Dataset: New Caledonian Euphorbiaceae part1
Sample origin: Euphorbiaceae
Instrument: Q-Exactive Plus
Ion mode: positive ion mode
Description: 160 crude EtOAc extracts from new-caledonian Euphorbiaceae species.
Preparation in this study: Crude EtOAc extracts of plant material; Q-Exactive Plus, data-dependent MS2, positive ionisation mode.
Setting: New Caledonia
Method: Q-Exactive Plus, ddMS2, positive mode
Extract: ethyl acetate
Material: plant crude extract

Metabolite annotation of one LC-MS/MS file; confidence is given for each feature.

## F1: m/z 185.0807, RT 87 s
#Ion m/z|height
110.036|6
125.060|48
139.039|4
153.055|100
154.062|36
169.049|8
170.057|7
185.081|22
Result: Neutral formula C9H12O4 ([M+H]+); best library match 3,4,5-Trimethoxyphenol, SMILES c1c(O)cc(OC)c(OC)c1OC.
Peak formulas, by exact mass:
185.081 C9H13O4+ (precursor)
154.062 C8H10O3+•
153.055 C8H9O3+ (loss of CH4O)
139.039 C7H7O3+ (loss of C2H6O)
125.060 C7H9O2+ (loss of C2H4O2)

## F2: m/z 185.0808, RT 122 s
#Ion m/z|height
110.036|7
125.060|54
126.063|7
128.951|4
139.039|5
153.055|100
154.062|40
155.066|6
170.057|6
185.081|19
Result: [M+H]+ of 3,4,5-Trimethoxyphenol (C9H12O4); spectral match. COc1cc(O)cc(OC)c1OC.
Peak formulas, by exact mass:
185.081 C9H13O4+ (precursor)
154.062 C8H10O3+•
153.055 C8H9O3+ (loss of CH4O)
139.039 C7H7O3+ (loss of C2H6O)
125.060 C7H9O2+ (loss of C2H4O2)

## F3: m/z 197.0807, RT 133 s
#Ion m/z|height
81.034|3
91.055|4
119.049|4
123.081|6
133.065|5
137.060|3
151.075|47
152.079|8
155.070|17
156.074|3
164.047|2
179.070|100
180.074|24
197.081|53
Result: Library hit: Xanthoxylin; C10H12O4; [M+H]+; COc1cc(O)c(C(C)=O)c(OC)c1.
Peak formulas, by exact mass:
197.081 C10H13O4+ (precursor)
179.070 C10H11O3+ (loss of H2O)
155.070 C8H11O3+ (loss of C2H2O)
151.075 C9H11O2+ (loss of CH2O2)
137.060 C8H9O2+ (loss of C2H4O2)
133.065 C9H9O+ (loss of CH2O2 + H2O)
123.081 C8H11O+ (loss of C2H2O3)
119.049 C8H7O+ (loss of C2H6O3)
91.055 C7H7+
81.034 C5H5O+

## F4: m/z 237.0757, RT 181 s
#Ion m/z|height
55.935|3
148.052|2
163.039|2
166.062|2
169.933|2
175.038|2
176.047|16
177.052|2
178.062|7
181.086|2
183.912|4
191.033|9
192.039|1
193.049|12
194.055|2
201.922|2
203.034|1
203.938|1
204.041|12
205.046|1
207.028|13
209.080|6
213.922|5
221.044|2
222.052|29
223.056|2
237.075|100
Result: [M+H]+ of 6,7,8-trimethoxychromen-2-one (C12H12O5); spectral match. COc1cc2ccc(=O)oc2c(OC)c1OC.
Peak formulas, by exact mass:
237.075 C12H13O5+ (precursor)
222.052 C11H10O5+•
221.044 C11H9O5+ (loss of CH4)
209.080 C11H13O4+ (loss of CO)
207.028 C10H7O5+ (loss of C2H6)
204.041 C11H8O4+•
203.034 C11H7O4+ (loss of CH6O)
193.049 C10H9O4+ (loss of C2H4O)
191.033 C10H7O4+ (loss of C2H6O)
181.086 C10H13O3+ (loss of C2O2)
178.062 C10H10O3+•
176.047 C10H8O3+•
163.039 C9H7O3+ (loss of C3H6O2)

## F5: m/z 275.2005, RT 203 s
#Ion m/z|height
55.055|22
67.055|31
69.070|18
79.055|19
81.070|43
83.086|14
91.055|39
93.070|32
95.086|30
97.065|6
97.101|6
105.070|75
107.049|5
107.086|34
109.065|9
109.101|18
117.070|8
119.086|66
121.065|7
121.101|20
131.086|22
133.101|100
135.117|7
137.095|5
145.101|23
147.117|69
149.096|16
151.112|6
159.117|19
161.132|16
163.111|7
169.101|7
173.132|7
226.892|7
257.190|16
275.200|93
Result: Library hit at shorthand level: FA 18:4;O | C18H28O3 | [M+H-H2O]+.
Peak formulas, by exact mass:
275.200 C18H27O2+ (precursor)
257.190 C18H25O+ (loss of H2O)
173.132 C13H17+
163.111 C11H15O+
161.132 C12H17+
159.117 C12H15+
149.096 C10H13O+
147.117 C11H15+
145.101 C11H13+
137.095 C9H13O+
131.086 C10H11+
121.065 C8H9O+
119.086 C9H11+
117.070 C9H9+
109.101 C8H13+
109.065 C7H9O+
107.086 C8H11+
107.049 C7H7O+
105.070 C8H9+
97.101 C7H13+
97.065 C6H9O+
95.086 C7H11+
93.070 C7H9+
91.055 C7H7+
83.086 C6H11+
81.070 C6H9+
79.055 C6H7+
69.070 C5H9+
67.055 C5H7+
55.055 C4H7+

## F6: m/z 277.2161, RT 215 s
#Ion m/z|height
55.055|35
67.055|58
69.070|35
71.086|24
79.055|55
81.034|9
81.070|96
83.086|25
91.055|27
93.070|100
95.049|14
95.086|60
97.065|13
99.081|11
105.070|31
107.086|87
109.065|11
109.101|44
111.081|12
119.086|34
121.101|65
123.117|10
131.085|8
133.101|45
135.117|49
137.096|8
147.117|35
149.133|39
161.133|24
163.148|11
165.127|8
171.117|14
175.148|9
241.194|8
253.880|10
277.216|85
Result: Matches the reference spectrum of FA 18:4: C18H28O2, ion [M+H]+.
Peak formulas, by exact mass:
277.216 C18H29O2+ (precursor)
175.148 C13H19+
165.127 C11H17O+
163.148 C12H19+
161.133 C12H17+
149.133 C11H17+
147.117 C11H15+
131.085 C10H11+
123.117 C9H15+
119.086 C9H11+
111.081 C7H11O+
109.101 C8H13+
109.065 C7H9O+
107.086 C8H11+
105.070 C8H9+
99.081 C6H11O+
97.065 C6H9O+
95.086 C7H11+
95.049 C6H7O+
93.070 C7H9+
91.055 C7H7+
83.086 C6H11+
81.070 C6H9+
81.034 C5H5O+
79.055 C6H7+
71.086 C5H11+
69.070 C5H9+
67.055 C5H7+
55.055 C4H7+

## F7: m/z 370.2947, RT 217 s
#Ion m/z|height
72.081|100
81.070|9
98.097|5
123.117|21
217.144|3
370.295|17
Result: Level 2: Methyl 1,2,2,6,6-pentamethyl-4-piperidinyl sebacate | C21H39NO4 | [M+H]+ | COC(=O)CCCCCCCCC(=O)OC1CC(C)(C)N(C)C(C)(C)C1.
Peak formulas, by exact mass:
370.295 C21H40NO4+ (precursor)
123.117 C9H15+
98.097 C6H12N+
81.070 C6H9+
72.081 C4H10N+

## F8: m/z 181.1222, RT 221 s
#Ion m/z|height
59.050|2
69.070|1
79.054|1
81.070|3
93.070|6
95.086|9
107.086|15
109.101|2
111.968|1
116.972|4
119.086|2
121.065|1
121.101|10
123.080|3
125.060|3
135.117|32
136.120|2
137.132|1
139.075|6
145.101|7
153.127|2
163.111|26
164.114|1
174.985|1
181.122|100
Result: C11H16O2, seen as [M+H]+. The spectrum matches Dihydroactinidiolide, CC1(C)CCCC2(C)OC(=O)C=C12 (MSI level 2).
Peak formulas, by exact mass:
181.122 C11H17O2+ (precursor)
163.111 C11H15O+ (loss of H2O)
145.101 C11H13+ (loss of 2 H2O)
139.075 C8H11O2+ (loss of C3H6)
137.132 C10H17+ (loss of CO2)
125.060 C7H9O2+ (loss of C4H8)
123.080 C8H11O+ (loss of C3H6O)
121.065 C8H9O+ (loss of C3H8O)
119.086 C9H11+ (loss of C2H6O2)
109.101 C8H13+ (loss of C3H4O2)
107.086 C8H11+ (loss of C3H6O2)
95.086 C7H11+ (loss of C4H6O2)
93.070 C7H9+ (loss of C4H8O2)
81.070 C6H9+
79.054 C6H7+
69.070 C5H9+
59.050 C3H7O+

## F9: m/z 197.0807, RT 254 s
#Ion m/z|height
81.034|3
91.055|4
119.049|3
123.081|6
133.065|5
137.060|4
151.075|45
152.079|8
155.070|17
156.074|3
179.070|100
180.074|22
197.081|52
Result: C10H12O4, seen as [M+H]+. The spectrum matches Xanthoxylin, COc1cc(O)c(C(C)=O)c(OC)c1 (MSI level 2).
Peak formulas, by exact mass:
197.081 C10H13O4+ (precursor)
179.070 C10H11O3+ (loss of H2O)
155.070 C8H11O3+ (loss of C2H2O)
151.075 C9H11O2+ (loss of CH2O2)
137.060 C8H9O2+ (loss of C2H4O2)
133.065 C9H9O+ (loss of CH2O2 + H2O)
123.081 C8H11O+ (loss of C2H2O3)
119.049 C8H7O+ (loss of C2H6O3)
91.055 C7H7+
81.034 C5H5O+

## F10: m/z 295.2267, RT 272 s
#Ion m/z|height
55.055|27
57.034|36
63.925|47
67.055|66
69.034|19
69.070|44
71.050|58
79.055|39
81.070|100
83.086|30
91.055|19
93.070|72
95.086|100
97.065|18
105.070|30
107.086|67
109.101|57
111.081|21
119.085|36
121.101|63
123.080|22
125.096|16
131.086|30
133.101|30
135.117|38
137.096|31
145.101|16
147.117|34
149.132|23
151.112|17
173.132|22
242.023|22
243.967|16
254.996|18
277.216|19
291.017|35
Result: [M+H]+ of C18H30O3. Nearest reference: FA 18:3;O; the fit is partial.
Peak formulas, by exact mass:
277.216 C18H29O2+ (loss of H2O)
151.112 C10H15O+
149.132 C11H17+
147.117 C11H15+
145.101 C11H13+
137.096 C9H13O+
131.086 C10H11+
125.096 C8H13O+
123.080 C8H11O+
119.085 C9H11+
109.101 C8H13+
107.086 C8H11+
105.070 C8H9+
97.065 C6H9O+
95.086 C7H11+
93.070 C7H9+
91.055 C7H7+
83.086 C6H11+
81.070 C6H9+
79.055 C6H7+
71.050 C4H7O+
69.070 C5H9+
67.055 C5H7+
57.034 C3H5O+
55.055 C4H7+

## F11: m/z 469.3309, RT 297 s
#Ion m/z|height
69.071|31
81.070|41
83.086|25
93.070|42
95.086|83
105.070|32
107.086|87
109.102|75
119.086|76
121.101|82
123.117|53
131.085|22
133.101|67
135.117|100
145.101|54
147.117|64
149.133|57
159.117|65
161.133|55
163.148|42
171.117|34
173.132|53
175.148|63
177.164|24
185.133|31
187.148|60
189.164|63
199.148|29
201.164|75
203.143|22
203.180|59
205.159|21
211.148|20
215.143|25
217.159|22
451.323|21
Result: Level 3: C30H44O4 | [M+H]+ | CC1(C(=O)O)CCC2(C)CCC3(C)C(=C2C1)CC(=O)C1C2(C)CCC(=O)C(C)(C)C2CCC13C or isomer.
Peak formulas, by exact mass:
451.323 C30H43O3+ (loss of H2O)
217.159 C15H21O+
215.143 C15H19O+
199.148 C15H19+
189.164 C14H21+
187.148 C14H19+
177.164 C13H21+
175.148 C13H19+
173.132 C13H17+
171.117 C13H15+
163.148 C12H19+
161.133 C12H17+
159.117 C12H15+
149.133 C11H17+
147.117 C11H15+
145.101 C11H13+
131.085 C10H11+
123.117 C9H15+
119.086 C9H11+
109.102 C8H13+
107.086 C8H11+
105.070 C8H9+
95.086 C7H11+
93.070 C7H9+
81.070 C6H9+
69.071 C5H9+

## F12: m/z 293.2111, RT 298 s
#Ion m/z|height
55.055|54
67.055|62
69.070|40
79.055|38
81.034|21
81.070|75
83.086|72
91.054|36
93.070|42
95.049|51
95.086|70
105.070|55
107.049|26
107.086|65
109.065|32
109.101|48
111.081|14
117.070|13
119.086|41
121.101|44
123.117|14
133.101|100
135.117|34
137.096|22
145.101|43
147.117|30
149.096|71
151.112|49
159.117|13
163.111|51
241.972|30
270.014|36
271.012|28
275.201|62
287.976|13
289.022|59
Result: [M+H-H2O]+ of FA 18:3;O2, C18H30O4; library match, given at the level the spectrum supports.
Peak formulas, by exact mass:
275.201 C18H27O2+ (loss of H2O)
163.111 C11H15O+
159.117 C12H15+
151.112 C10H15O+
149.096 C10H13O+
147.117 C11H15+
145.101 C11H13+
137.096 C9H13O+
123.117 C9H15+
119.086 C9H11+
117.070 C9H9+
111.081 C7H11O+
109.101 C8H13+
109.065 C7H9O+
107.086 C8H11+
107.049 C7H7O+
105.070 C8H9+
95.086 C7H11+
95.049 C6H7O+
93.070 C7H9+
91.054 C7H7+
83.086 C6H11+
81.070 C6H9+
81.034 C5H5O+
79.055 C6H7+
69.070 C5H9+
67.055 C5H7+
55.055 C4H7+

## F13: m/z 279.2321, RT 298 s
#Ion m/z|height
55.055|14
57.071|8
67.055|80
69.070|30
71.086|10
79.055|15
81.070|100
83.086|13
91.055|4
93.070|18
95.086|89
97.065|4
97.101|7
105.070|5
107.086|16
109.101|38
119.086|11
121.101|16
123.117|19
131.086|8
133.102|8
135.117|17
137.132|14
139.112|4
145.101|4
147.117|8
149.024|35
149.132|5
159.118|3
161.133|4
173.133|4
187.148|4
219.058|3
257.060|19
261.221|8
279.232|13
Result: C18H32O3, seen as [M+H-H2O]+: FA 18:2;O.
Peak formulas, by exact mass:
279.232 C18H31O2+ (precursor)
261.221 C18H29O+ (loss of H2O)
149.132 C11H17+
147.117 C11H15+
145.101 C11H13+
137.132 C10H17+
131.086 C10H11+
123.117 C9H15+
119.086 C9H11+
109.101 C8H13+
107.086 C8H11+
105.070 C8H9+
97.101 C7H13+
97.065 C6H9O+
95.086 C7H11+
93.070 C7H9+
91.055 C7H7+
83.086 C6H11+
81.070 C6H9+
79.055 C6H7+
71.086 C5H11+
69.070 C5H9+
67.055 C5H7+
57.071 C4H9+
55.055 C4H7+

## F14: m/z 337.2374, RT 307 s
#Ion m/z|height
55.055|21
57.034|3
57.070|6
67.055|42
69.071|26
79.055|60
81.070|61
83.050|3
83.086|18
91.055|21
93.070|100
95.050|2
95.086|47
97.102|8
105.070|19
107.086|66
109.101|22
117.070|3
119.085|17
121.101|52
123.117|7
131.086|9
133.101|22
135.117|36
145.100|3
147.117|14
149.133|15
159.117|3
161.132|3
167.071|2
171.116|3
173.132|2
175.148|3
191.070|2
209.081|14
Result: Level 2: Prostaglandin H1 | C20H34O5 | [M+H-H2O]+ | CCCCCC(O)C=CC1C2CC(OO2)C1CCCCCCC(=O)O.
Peak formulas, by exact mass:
209.081 C11H13O4+
161.132 C12H17+
149.133 C11H17+
147.117 C11H15+
131.086 C10H11+
123.117 C9H15+
119.085 C9H11+
117.070 C9H9+
109.101 C8H13+
107.086 C8H11+
105.070 C8H9+
97.102 C7H13+
95.086 C7H11+
93.070 C7H9+
91.055 C7H7+
83.086 C6H11+
81.070 C6H9+
79.055 C6H7+
69.071 C5H9+
67.055 C5H7+
57.070 C4H9+ (piece *CCCC)
55.055 C4H7+

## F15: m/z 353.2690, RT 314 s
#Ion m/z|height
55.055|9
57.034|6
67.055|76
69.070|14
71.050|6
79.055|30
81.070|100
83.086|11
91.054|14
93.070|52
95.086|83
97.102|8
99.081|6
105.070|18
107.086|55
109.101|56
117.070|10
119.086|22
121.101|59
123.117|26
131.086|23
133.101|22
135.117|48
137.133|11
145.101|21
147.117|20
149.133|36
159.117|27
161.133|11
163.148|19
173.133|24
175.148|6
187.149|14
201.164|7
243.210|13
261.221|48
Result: C21H36O4, seen as [M+H]+: MG 18:3.
Peak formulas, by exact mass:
261.221 C18H29O+ (loss of C3H8O3)
243.210 C18H27+
187.149 C14H19+
175.148 C13H19+
173.133 C13H17+
163.148 C12H19+
161.133 C12H17+
159.117 C12H15+
149.133 C11H17+
147.117 C11H15+
145.101 C11H13+
137.133 C10H17+
131.086 C10H11+
123.117 C9H15+
119.086 C9H11+
117.070 C9H9+
109.101 C8H13+
107.086 C8H11+
105.070 C8H9+
99.081 C6H11O+
97.102 C7H13+
95.086 C7H11+
93.070 C7H9+
91.054 C7H7+
83.086 C6H11+
81.070 C6H9+
79.055 C6H7+
71.050 C4H7O+
69.070 C5H9+
67.055 C5H7+
57.034 C3H5O+
55.055 C4H7+

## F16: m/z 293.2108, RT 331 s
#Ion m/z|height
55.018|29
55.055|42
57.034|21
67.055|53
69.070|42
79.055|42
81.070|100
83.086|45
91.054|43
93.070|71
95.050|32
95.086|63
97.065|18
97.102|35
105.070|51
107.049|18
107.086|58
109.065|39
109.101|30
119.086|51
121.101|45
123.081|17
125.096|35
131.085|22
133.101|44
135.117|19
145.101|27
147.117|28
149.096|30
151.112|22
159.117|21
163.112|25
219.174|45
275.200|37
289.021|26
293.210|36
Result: [M+H-H2O]+ of FA 18:3;O2, C18H30O4; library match, given at the level the spectrum supports.
Peak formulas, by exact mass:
293.210 C18H29O3+ (precursor)
275.200 C18H27O2+ (loss of H2O)
163.112 C11H15O+
159.117 C12H15+
151.112 C10H15O+
149.096 C10H13O+
147.117 C11H15+
145.101 C11H13+
131.085 C10H11+
125.096 C8H13O+
123.081 C8H11O+
119.086 C9H11+
109.101 C8H13+
109.065 C7H9O+
107.086 C8H11+
107.049 C7H7O+
105.070 C8H9+
97.102 C7H13+
97.065 C6H9O+
95.086 C7H11+
95.050 C6H7O+
93.070 C7H9+
91.054 C7H7+
83.086 C6H11+
81.070 C6H9+
79.055 C6H7+
69.070 C5H9+
67.055 C5H7+
57.034 C3H5O+
55.055 C4H7+
55.018 C3H3O+

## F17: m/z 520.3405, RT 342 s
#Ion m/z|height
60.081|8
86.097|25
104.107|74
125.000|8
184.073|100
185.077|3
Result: Fragments are those of a lysophosphatidylcholine. Mass fits LPC 18:2, C26H50NO7P, as [M+H]+.
Peak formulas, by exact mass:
184.073 C5H15NO4P+
125.000 C2H6O4P+
104.107 C5H14NO+
86.097 C5H12N+
60.081 C3H10N+

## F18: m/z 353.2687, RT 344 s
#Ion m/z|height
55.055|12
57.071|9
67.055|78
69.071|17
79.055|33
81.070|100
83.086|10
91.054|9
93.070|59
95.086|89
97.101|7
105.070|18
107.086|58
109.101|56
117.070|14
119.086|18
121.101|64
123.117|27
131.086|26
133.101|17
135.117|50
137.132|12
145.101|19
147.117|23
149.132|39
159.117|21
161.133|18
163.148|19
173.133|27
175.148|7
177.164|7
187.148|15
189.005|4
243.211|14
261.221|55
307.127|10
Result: Lipid MG 18:3 (C21H36O4, [M+H]+), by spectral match.
Peak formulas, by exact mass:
261.221 C18H29O+ (loss of C3H8O3)
243.211 C18H27+
187.148 C14H19+
177.164 C13H21+
175.148 C13H19+
173.133 C13H17+
163.148 C12H19+
161.133 C12H17+
159.117 C12H15+
149.132 C11H17+
147.117 C11H15+
145.101 C11H13+
137.132 C10H17+
131.086 C10H11+
123.117 C9H15+
119.086 C9H11+
117.070 C9H9+
109.101 C8H13+
107.086 C8H11+
105.070 C8H9+
97.101 C7H13+
95.086 C7H11+
93.070 C7H9+
91.054 C7H7+
83.086 C6H11+
81.070 C6H9+
79.055 C6H7+
69.071 C5H9+
67.055 C5H7+
57.071 C4H9+
55.055 C4H7+
